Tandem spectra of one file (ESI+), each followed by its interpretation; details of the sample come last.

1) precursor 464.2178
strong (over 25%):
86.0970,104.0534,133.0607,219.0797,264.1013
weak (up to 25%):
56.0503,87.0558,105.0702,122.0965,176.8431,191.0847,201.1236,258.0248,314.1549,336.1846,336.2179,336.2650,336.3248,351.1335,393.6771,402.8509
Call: Likely formula C18H33N5O7S ([M+H]+, ion C18H34N5O7S+). It comes off at 3.1 min.
Assigned peaks: 56.0503: C3H6N+ | 86.0970: C5H12N+ | 87.0558: C3H7N2O+ | 104.0534: C4H10NS+ | 105.0702: C8H9+ | 122.0965: C8H12N+ | 133.0607: C4H9N2O3+ | 201.1236: C9H17N2O3+ | 264.1013: C9H18N3O4S+ | 351.1335: C12H23N4O6S+
Possible structures for C18H33N5O7S [M+H]+ (probability): CCC(C)C(N)C(=O)NC(CO)C(=O)NC(CCSC)C(=O)NC(CC(N)=O)C(=O)O (in silico) (13%) | other (87%)

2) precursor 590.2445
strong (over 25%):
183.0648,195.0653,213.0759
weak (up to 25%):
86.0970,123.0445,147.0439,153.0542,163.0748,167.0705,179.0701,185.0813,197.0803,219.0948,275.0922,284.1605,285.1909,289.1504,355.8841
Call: Likely formula C26H36O14 ([M+NH4]+, ion C26H40NO14+). Likely class: Lignan glycosides. It comes off at 3.2 min.
Assigned peaks: 123.0445: C7H7O2+ | 147.0439: C9H7O2+ | 153.0542: C8H9O3+ | 163.0748: C10H11O2+ | 167.0705: C9H11O3+ | 179.0701: C10H11O3+ | 183.0648: C9H11O4+ | 185.0813: C9H13O4+ | 195.0653: C10H11O4+ | 197.0803: C10H13O4+ | 213.0759: C10H13O5+ | 275.0922: C15H15O5+

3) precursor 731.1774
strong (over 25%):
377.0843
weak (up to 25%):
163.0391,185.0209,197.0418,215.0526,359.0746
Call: The ion is C32H36NaO18+. Likely class: Organooxygen compounds. It comes off at 3.2 min.
Assigned peaks: 163.0391: C9H7O3+ | 185.0209: C9H6NaO3+ | 215.0526: C7H12NaO6+ | 359.0746: C16H16NaO8+ | 377.0843: C16H18NaO9+

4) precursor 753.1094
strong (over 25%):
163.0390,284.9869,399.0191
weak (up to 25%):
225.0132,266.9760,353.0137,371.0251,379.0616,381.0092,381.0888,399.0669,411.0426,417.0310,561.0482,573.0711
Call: No annotation. It comes off at 3.3 min.

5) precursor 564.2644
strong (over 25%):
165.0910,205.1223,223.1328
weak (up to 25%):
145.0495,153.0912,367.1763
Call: Likely formula C25H38O13 ([M+NH4]+, ion C25H42NO13+). It comes off at 3.3 min.
Assigned peaks: 153.0912: C9H13O2+ | 165.0910: C10H13O2+ | 205.1223: C13H17O2+ | 223.1328: C13H19O3+ | 367.1763: C19H27O7+

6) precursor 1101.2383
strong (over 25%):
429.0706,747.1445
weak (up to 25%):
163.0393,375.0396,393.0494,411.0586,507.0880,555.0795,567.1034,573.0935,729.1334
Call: Unassigned. It comes off at 3.3 min.

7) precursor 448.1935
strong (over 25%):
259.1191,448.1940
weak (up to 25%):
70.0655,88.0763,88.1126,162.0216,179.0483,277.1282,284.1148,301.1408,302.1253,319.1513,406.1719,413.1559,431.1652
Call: Likely formula C19H25N7O6 ([M+H]+, ion C19H26N7O6+). Likely class: Carboxylic acids and derivatives. It comes off at 3.3 min.
Assigned peaks: 88.0763: C4H10NO+ | 88.1126: C5H14N+ | 259.1191: C13H15N4O2+ | 284.1148: C14H14N5O2+ | 302.1253: C14H16N5O3+ | 319.1513: C14H19N6O3+ | 406.1719: C18H24N5O6+ (CH2N2 lost) | 448.1940: C19H26N7O6+ precursor
Possible structures for C19H25N7O6 [M+H]+ (probability): NC1=NC2NCC(CNc3ccc(C(=O)NC(CCC(=O)O)C(=O)O)cc3)NC2C(=O)N1 (12%) | NC1(CNc2ccc(C(=O)NC(CCC(=O)O)C(=O)O)cc2)NC(=O)C2=C(NCCN2)N1 (3%) | other (85%)

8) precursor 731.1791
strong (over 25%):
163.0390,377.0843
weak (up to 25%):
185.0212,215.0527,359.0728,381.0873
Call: The ion is C32H36NaO18+. Likely class: Organooxygen compounds. It comes off at 3.3 min.
Assigned peaks: 163.0390: C9H7O3+ | 185.0212: C9H6NaO3+ | 215.0527: C7H12NaO6+ | 377.0843: C16H18NaO9+ | 381.0873: C10H21O15+

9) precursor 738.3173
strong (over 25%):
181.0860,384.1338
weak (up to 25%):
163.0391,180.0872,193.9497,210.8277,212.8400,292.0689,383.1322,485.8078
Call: No annotation. It comes off at 3.3 min.

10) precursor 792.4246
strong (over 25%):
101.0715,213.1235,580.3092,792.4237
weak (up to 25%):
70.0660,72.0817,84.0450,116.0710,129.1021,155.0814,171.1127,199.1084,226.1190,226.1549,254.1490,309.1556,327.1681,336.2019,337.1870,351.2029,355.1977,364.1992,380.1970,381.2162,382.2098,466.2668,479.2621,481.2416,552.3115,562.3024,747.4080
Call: Likely formula C36H57N9O11 ([M+H]+, ion C36H58N9O11+). It comes off at 3.3 min.
Assigned peaks: 70.0660: C4H8N+ | 84.0450: C4H6NO+ | 101.0715: C4H9N2O+ | 129.1021: C6H13N2O+ | 155.0814: C7H11N2O2+ | 213.1235: C10H17N2O3+ | 226.1190: C10H16N3O3+ | 327.1681: C15H19N8O+ | 336.2019: C15H30NO7+ | 481.2416: C21H33N6O7+ | 562.3024: C30H44NO9+ | 580.3092: C26H42N7O8+ | 792.4237: C36H58N9O11+ precursor

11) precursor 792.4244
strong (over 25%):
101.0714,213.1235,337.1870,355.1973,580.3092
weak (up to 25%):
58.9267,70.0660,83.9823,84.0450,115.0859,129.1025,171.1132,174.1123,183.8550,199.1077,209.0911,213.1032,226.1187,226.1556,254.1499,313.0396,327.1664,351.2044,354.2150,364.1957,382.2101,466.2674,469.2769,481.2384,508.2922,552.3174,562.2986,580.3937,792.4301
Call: Likely formula C36H57N9O11 ([M+H]+, ion C36H58N9O11+). It comes off at 3.3 min.
Assigned peaks: 70.0660: C4H8N+ | 84.0450: C4H6NO+ | 101.0714: C4H9N2O+ | 129.1025: C6H13N2O+ | 171.1132: C8H15N2O2+ | 199.1077: C9H15N2O3+ | 213.1032: C13H13N2O+ | 213.1235: C10H17N2O3+ | 226.1187: C10H16N3O3+ | 226.1556: C11H20N3O2+ | 254.1499: C12H20N3O3+ | 351.2044: C18H23N8+ | 580.3092: C26H42N7O8+ | 792.4301: C36H58N9O11+ precursor

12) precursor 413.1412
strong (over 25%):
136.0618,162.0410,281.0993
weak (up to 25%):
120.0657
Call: Level 2: N6-Threonylcarbamoyladenosine | C15H20N6O8 | [M+H]+ | CC(O)C(NC(=O)Nc1ncnc2c1ncn2C1OC(CO)C(O)C1O)C(=O)O. It comes off at 3.3 min.
Assigned peaks: 120.0657: C4H10NO3+ (*NC(C(=O)O)C(C)O) | 136.0618: C5H6N5+ protonated adenine | 162.0410: C6H4N5O+ | 281.0993: C10H13N6O4+ (*n1cnc2c(NC(=O)NC(C(=O)O)C(C)O)ncnc21)

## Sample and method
Source given for the study: Viridiplantae
MS platform: Orbitrap Fusion
This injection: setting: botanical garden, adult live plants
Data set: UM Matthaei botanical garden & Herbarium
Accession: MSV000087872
